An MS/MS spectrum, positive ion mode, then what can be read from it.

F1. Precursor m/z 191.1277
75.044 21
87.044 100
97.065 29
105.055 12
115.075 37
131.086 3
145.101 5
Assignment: Ion formula C9H19O4+; adduct and structure open. RT 3.2 min.
Peaks:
75.044 = C3H7O2+
87.044 = C4H7O2+
97.065 = C6H9O+ (C3H10O3 lost)
105.055 = C4H9O3+ (C5H10O lost)
115.075 = C6H11O2+ (C3H8O2 lost)

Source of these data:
Source given for the study: environmental samples
Acquired on: Q Exactive
Preparation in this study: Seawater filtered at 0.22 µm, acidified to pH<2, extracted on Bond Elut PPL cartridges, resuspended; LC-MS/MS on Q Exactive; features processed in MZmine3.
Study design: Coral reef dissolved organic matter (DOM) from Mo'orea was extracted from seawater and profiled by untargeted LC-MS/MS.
Setting: coral reef, Mo'orea
Material: seawater DOM (PPL extract)
Method: Q Exactive LC-MS/MS, PPL extract
Dataset: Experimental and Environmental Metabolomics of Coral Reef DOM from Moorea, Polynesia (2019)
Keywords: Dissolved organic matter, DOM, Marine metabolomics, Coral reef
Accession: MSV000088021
